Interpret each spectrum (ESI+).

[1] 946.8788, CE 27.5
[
95.085 = 100 [C7H11+]
81.070 = 94 [C6H9+]
647.596 = 90 [C42H79O4+]
577.517 = 68 [C37H69O4+]
83.085 = 65 [C6H11+]
67.054 = 61 [C5H7+]
97.101 = 58 [C7H13+]
69.070 = 57 [C5H9+]
109.101 = 53 [C8H13+]
673.612 = 42 [C44H81O4+]
619.565 = 39 [C40H75O4+]
71.085 = 37 [C5H11+]
121.101 = 35
631.563 = 30
]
The ion is C60H116NO6+. Likely class: Glycerolipids. Estimated probability 0.99.

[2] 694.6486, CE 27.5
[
369.351 = 100 [C27H45+]
81.070 = 37 [C6H9+]
95.085 = 36 [C7H11+]
147.117 = 35 [C11H15+]
161.132 = 35 [C12H17+]
109.101 = 33 [C8H13+]
135.117 = 29 [C10H15+]
102.128 = 27
399.325 = 19 [C27H43O2+]
67.054 = 17 [C5H7+]
175.148 = 16 [C13H19+]
121.101 = 16
57.070 = 15 [C4H9+]
243.211 = 15 [C18H27+]
]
The ion is C47H84NO2+. Likely class: Steroids and steroid derivatives. Estimated probability 1.00.

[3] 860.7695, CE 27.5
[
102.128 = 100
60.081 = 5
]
The ion is C54H102NO6+. Likely class: Glycerolipids. Estimated probability 0.92.

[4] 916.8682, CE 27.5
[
71.086 = 100 [C5H11+]
85.101 = 79 [C6H13+]
81.070 = 50 [C6H9+]
95.085 = 49 [C7H11+]
83.085 = 49 [C6H11+]
69.070 = 46 [C5H9+]
97.101 = 45 [C7H13+]
565.556 = 34 [C37H73O3+]
67.054 = 33 [C5H7+]
109.101 = 28 [C8H13+]
563.542 = 22
617.591 = 21
591.575 = 18
111.117 = 16 [C8H15+]
]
Ion formula probably C59H114NO5+.

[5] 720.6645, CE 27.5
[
369.351 = 100 [C27H45+]
147.116 = 21 [C11H15+]
161.132 = 19 [C12H17+]
95.085 = 18 [C7H11+]
135.117 = 17 [C10H15+]
109.101 = 16 [C8H13+]
370.355 = 15
81.070 = 13 [C6H9+]
184.073 = 13
149.132 = 11 [C11H17+]
175.149 = 11 [C13H19+]
59.061 = 10
83.085 = 9 [C6H11+]
121.101 = 9
]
Fragments are those of a cholesteryl ester. Mass fits CE 22:3, C49H82O2, as [M+NH4]+.

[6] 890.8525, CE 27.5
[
71.086 = 100 [C5H11+]
69.070 = 77 [C5H9+]
97.101 = 67 [C7H13+]
83.085 = 65 [C6H11+]
85.101 = 63 [C6H13+]
591.570 = 62 [C39H75O3+]
563.538 = 42 [C37H71O3+]
81.070 = 35 [C6H9+]
617.587 = 33 [C41H77O3+]
95.085 = 32 [C7H11+]
132.138 = 28
67.054 = 28 [C5H7+]
109.101 = 25 [C8H13+]
111.117 = 23 [C8H15+]
]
The ion is C57H112NO5+. Likely class: Glycerolipids. Estimated probability 0.98.

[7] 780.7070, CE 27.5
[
81.070 = 100 [C6H9+]
67.054 = 50 [C5H7+]
123.117 = 43
57.070 = 42 [C4H9+]
83.085 = 40 [C6H11+]
95.085 = 39 [C7H11+]
69.070 = 35 [C5H9+]
97.101 = 33 [C7H13+]
71.085 = 33 [C5H11+]
109.101 = 25 [C8H13+]
85.101 = 22 [C6H13+]
132.138 = 22
453.393 = 18 [C28H53O4+]
55.055 = 17 [C4H7+]
]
The ion is C48H94NO6+. Likely class: Glycerolipids. Estimated probability 0.98.

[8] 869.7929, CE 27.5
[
69.070 = 100 [C5H9+]
869.783 = 92 [C55H106NaO5+ precursor]
71.085 = 91 [C5H11+]
95.085 = 81 [C7H11+]
81.070 = 80 [C6H9+]
]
Ion formula probably C55H106NaO5+.

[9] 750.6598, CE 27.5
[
102.128 = 100
355.335 = 33 [C26H43+]
95.085 = 13 [C7H11+]
81.070 = 12 [C6H9+]
365.319 = 9 [C27H41+]
109.101 = 8 [C8H13+]
88.112 = 8
229.195 = 7 [C17H25+]
147.117 = 7 [C11H15+]
383.330 = 7 [C27H43O+]
161.133 = 6 [C12H17+]
107.085 = 6 [C8H11+]
133.101 = 5 [C10H13+]
83.085 = 5 [C6H11+]
]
Ion formula probably C46H88NO6+. Likely class: Glycerolipids. Estimated probability 0.73.

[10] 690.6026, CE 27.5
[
95.085 = 100 [C7H11+]
399.326 = 97
81.070 = 76 [C6H9+]
191.107 = 73 [C12H15O2+]
145.101 = 71 [C11H13+]
109.101 = 67 [C8H13+]
131.085 = 60 [C10H11+]
105.070 = 57 [C8H9+]
159.117 = 54 [C12H15+]
133.101 = 50 [C10H13+]
107.085 = 50 [C8H11+]
119.085 = 49 [C9H11+]
313.289 = 48 [C23H37+]
93.069 = 46 [C7H9+]
]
The ion is C43H80NO5+. Estimated probability 0.97.

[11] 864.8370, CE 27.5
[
71.086 = 100 [C5H11+]
85.101 = 68 [C6H13+]
565.555 = 61 [C37H73O3+]
591.571 = 55 [C39H75O3+]
97.101 = 35 [C7H13+]
69.070 = 30 [C5H9+]
83.085 = 28 [C6H11+]
563.538 = 23 [C37H71O3+]
95.085 = 19 [C7H11+]
81.070 = 14 [C6H9+]
109.101 = 13 [C8H13+]
577.517 = 12
111.117 = 10 [C8H15+]
67.054 = 9 [C5H7+]
]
The ion is C55H110NO5+. Likely class: Glycerolipids. Estimated probability 0.99.

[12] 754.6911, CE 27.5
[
81.070 = 100 [C6H9+]
123.117 = 51
453.393 = 43 [C28H53O4+]
67.054 = 41 [C5H7+]
57.070 = 39 [C4H9+]
481.425 = 38 [C30H57O4+]
71.086 = 37 [C5H11+]
85.101 = 26 [C6H13+]
95.085 = 18 [C7H11+]
57.034 = 16 [C3H5O+]
109.101 = 13 [C8H13+]
565.555 = 9 [C37H73O3+ (loss of C9H19NO3)]
141.127 = 9 [C9H17O+]
83.085 = 8 [C6H11+]
]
[M+NH4]+ of TG 43:0, C46H88O6 (rule-based lipid annotation). Only the total of carbons and double bonds is known.

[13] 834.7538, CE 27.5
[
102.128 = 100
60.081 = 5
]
The ion is C52H100NO6+. Likely class: Glycerolipids. Estimated probability 0.98.

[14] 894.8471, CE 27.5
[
593.549 = 100 [C38H73O4+]
71.086 = 91 [C5H11+]
95.085 = 91 [C7H11+]
579.534 = 87 [C37H71O4+]
81.070 = 84 [C6H9+]
621.581 = 73 [C40H77O4+]
109.101 = 66 [C8H13+]
97.101 = 60 [C7H13+]
83.085 = 52 [C6H11+]
69.070 = 48 [C5H9+]
67.054 = 47 [C5H7+]
85.101 = 47 [C6H13+]
551.500 = 25
123.117 = 21
]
The ion is C56H112NO6+. Likely class: Glycerolipids. Estimated probability 0.98.

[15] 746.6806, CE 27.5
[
369.351 = 100 [C27H45+]
147.117 = 28 [C11H15+]
161.132 = 23 [C12H17+]
135.117 = 22 [C10H15+]
109.101 = 20 [C8H13+]
95.085 = 19 [C7H11+]
81.070 = 18 [C6H9+]
74.096 = 15
370.354 = 13
175.148 = 10 [C13H19+]
149.132 = 10 [C11H17+]
121.101 = 9
67.054 = 9 [C5H7+]
123.117 = 8
]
The ion is C51H88NO2+. Likely class: Steroids and steroid derivatives. Estimated probability 1.00.

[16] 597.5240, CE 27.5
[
383.367 = 100 [C28H47+]
301.289 = 73 [C22H37+]
109.101 = 47 [C8H13+]
95.085 = 44 [C7H11+]
173.117 = 38 [C9H17O3+]
313.286 = 35
81.070 = 34 [C6H9+]
147.117 = 28 [C11H15+]
161.132 = 27 [C12H17+]
135.117 = 24 [C10H15+]
175.148 = 23 [C13H19+]
155.106 = 23 [C9H15O2+]
189.163 = 19 [C14H21+]
369.351 = 19 [C27H45+]
]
Formula only (level 4): C40H68O3, [M+H]+.

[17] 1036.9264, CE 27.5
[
95.085 = 100 [C7H11+]
81.070 = 93 [C6H9+]
715.659 = 62 [C47H87O4+]
121.101 = 52
109.101 = 52 [C8H13+]
119.086 = 50 [C9H11+]
91.054 = 50 [C7H7+]
93.070 = 47 [C7H9+]
131.085 = 46 [C10H11+]
97.101 = 46 [C7H13+]
203.179 = 44 [C15H23+]
83.085 = 44 [C6H11+]
689.642 = 44 [C45H85O4+]
133.101 = 42 [C10H13+]
]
The ion is C67H122NO6+. Likely class: Glycerolipids. Estimated probability 0.96.

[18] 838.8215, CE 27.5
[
71.086 = 100 [C5H11+]
565.555 = 80 [C37H73O3+]
85.101 = 77 [C6H13+]
102.128 = 31
537.522 = 21 [C35H69O3+]
99.117 = 14 [C7H15+]
81.070 = 13 [C6H9+]
97.101 = 11 [C7H13+]
95.085 = 11 [C7H11+]
566.557 = 9
551.503 = 8
579.531 = 8
83.085 = 8 [C6H11+]
565.473 = 7
]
The ion is C53H108NO5+. Likely class: Glycerolipids. Estimated probability 0.98.

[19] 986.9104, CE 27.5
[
687.627 = 100 [C45H83O4+]
603.534 = 88 [C39H71O4+]
95.085 = 84 [C7H11+]
81.070 = 83 [C6H9+]
575.503 = 60 [C37H67O4+]
109.101 = 49 [C8H13+]
83.085 = 45 [C6H11+]
689.642 = 44 [C45H85O4+]
69.070 = 38 [C5H9+]
97.101 = 37 [C7H13+]
713.642 = 34 [C47H85O4+]
577.518 = 31 [C37H69O4+]
121.101 = 29
135.117 = 25 [C10H15+]
]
The ion is C63H120NO6+. Likely class: Glycerolipids. Estimated probability 1.00.

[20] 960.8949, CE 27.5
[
661.612 = 100 [C43H81O4+]
95.085 = 93 [C7H11+]
577.518 = 77 [C37H69O4+]
81.070 = 76 [C6H9+]
109.101 = 57 [C8H13+]
83.085 = 53 [C6H11+]
67.054 = 52 [C5H7+]
69.070 = 52 [C5H9+]
687.628 = 44 [C45H83O4+]
603.534 = 41 [C39H71O4+]
97.101 = 37 [C7H13+]
71.085 = 31 [C5H11+]
135.117 = 29 [C10H15+]
121.101 = 29
]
The ion is C61H118NO6+. Likely class: Glycerolipids. Estimated probability 1.00.

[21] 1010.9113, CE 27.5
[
689.643 = 100 [C45H85O4+]
95.085 = 87 [C7H11+]
81.070 = 82 [C6H9+]
203.179 = 78 [C15H23+]
119.085 = 52 [C9H11+]
91.054 = 51 [C7H7+]
105.070 = 50 [C8H9+]
269.226 = 49 [C20H29+]
133.101 = 47 [C10H13+]
109.101 = 44 [C8H13+]
287.237 = 42 [C20H31O+]
83.085 = 39 [C6H11+]
93.070 = 39 [C7H9+]
121.101 = 37
]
The ion is C65H120NO6+. Likely class: Glycerolipids. Estimated probability 1.00.

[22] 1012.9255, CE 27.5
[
81.070 = 100 [C6H9+]
95.085 = 97 [C7H11+]
713.642 = 90 [C47H85O4+]
601.518 = 82 [C39H69O4+]
603.533 = 53 [C39H71O4+]
715.658 = 51 [C47H87O4+]
109.101 = 46 [C8H13+]
83.085 = 46 [C6H11+]
97.101 = 37 [C7H13+]
121.101 = 36
629.549 = 30 [C41H73O4+]
93.070 = 28 [C7H9+]
123.117 = 26
135.117 = 25 [C10H15+]
]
Lipid: TG 62:4 (C65H118O6, [M+NH4]+).

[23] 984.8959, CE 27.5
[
663.627 = 100 [C43H83O4+]
203.179 = 84 [C15H23+]
95.085 = 65 [C7H11+]
81.070 = 60 [C6H9+]
269.226 = 50 [C20H29+]
91.054 = 48 [C7H7+]
119.085 = 47 [C9H11+]
133.101 = 45 [C10H13+]
287.237 = 44 [C20H31O+]
105.070 = 42 [C8H9+]
109.101 = 34 [C8H13+]
131.085 = 33 [C10H11+]
71.086 = 33 [C5H11+]
121.101 = 32
]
The ion is C63H118NO6+. Likely class: Glycerolipids. Estimated probability 0.98.

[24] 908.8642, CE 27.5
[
607.565 = 100 [C39H75O4+]
635.596 = 86 [C41H79O4+]
95.085 = 81 [C7H11+]
71.086 = 77 [C5H11+]
81.070 = 63 [C6H9+]
579.534 = 57 [C37H71O4+]
85.101 = 49 [C6H13+]
97.101 = 48 [C7H13+]
83.085 = 47 [C6H11+]
109.101 = 44 [C8H13+]
551.503 = 42 [C35H67O4+]
69.070 = 38 [C5H9+]
523.471 = 38 [C33H63O4+]
67.054 = 33 [C5H7+]
]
The ion is C57H114NO6+. Likely class: Glycerolipids. Estimated probability 1.00.

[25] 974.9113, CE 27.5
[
675.627 = 100 [C44H83O4+]
575.501 = 85 [C37H67O4+]
95.085 = 73 [C7H11+]
81.070 = 67 [C6H9+]
603.534 = 64 [C39H71O4+]
677.643 = 48 [C44H85O4+]
577.518 = 48 [C37H69O4+]
69.070 = 48 [C5H9+]
83.085 = 45 [C6H11+]
102.128 = 42
74.096 = 42
109.101 = 42 [C8H13+]
701.640 = 40
97.101 = 38 [C7H13+]
]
The ion is C62H120NO6+. Likely class: Glycerolipids. Estimated probability 0.99.

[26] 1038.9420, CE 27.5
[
689.642 = 100 [C45H85O4+]
81.070 = 99 [C6H9+]
95.085 = 97 [C7H11+]
653.548 = 81 [C43H73O4+]
109.101 = 67 [C8H13+]
93.070 = 58 [C7H9+]
119.085 = 53 [C9H11+]
315.268 = 52 [C22H35O+]
83.085 = 52 [C6H11+]
121.101 = 52
102.128 = 51
105.070 = 49 [C8H9+]
739.656 = 44
91.054 = 43 [C7H7+]
]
The ion is C67H124NO6+. Likely class: Glycerolipids. Estimated probability 0.99.

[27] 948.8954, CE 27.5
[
95.085 = 100 [C7H11+]
74.096 = 98
81.070 = 86 [C6H9+]
577.518 = 81 [C37H69O4+]
649.611 = 67 [C42H81O4+]
83.085 = 63 [C6H11+]
675.628 = 62 [C44H83O4+]
71.085 = 55 [C5H11+]
109.101 = 54 [C8H13+]
67.054 = 54 [C5H7+]
85.101 = 49 [C6H13+]
97.101 = 47 [C7H13+]
69.070 = 45 [C5H9+]
549.486 = 43 [C35H65O4+]
]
The ion is C60H118NO6+. Likely class: Glycerolipids. Estimated probability 0.94.

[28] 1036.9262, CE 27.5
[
691.658 = 100 [C45H87O4+]
95.085 = 68 [C7H11+]
81.070 = 63 [C6H9+]
109.101 = 43 [C8H13+]
97.101 = 42 [C7H13+]
102.127 = 39
311.236 = 38 [C22H31O+]
83.085 = 37 [C6H11+]
85.101 = 29 [C6H13+]
293.226 = 27 [C22H29+]
91.054 = 27 [C7H7+]
131.086 = 25 [C10H11+]
651.529 = 25
79.054 = 24 [C6H7+]
]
The ion is C67H122NO6+. Likely class: Glycerolipids. Estimated probability 1.00.

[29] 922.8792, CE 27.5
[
74.096 = 100
95.085 = 86 [C7H11+]
81.070 = 69 [C6H9+]
649.612 = 69 [C42H81O4+]
71.086 = 68 [C5H11+]
551.503 = 43 [C35H67O4+]
85.101 = 43 [C6H13+]
109.101 = 42 [C8H13+]
537.487 = 41 [C34H65O4+]
83.085 = 39 [C6H11+]
69.070 = 38 [C5H9+]
97.101 = 37 [C7H13+]
67.054 = 37 [C5H7+]
102.128 = 32
]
The ion is C58H116NO6+. Likely class: Glycerolipids. Estimated probability 0.98.

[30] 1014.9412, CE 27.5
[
715.658 = 100 [C47H87O4+]
603.534 = 88 [C39H71O4+]
81.070 = 48 [C6H9+]
95.085 = 47 [C7H11+]
83.085 = 31 [C6H11+]
97.101 = 31 [C7H13+]
109.101 = 28 [C8H13+]
716.661 = 22
121.101 = 21
135.117 = 20 [C10H15+]
93.070 = 18 [C7H9+]
631.563 = 17 [C41H75O4+]
604.537 = 14
265.252 = 13 [C18H33O+]
]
[M+NH4]+ of TG 62:3, C65H120O6 (rule-based lipid annotation).
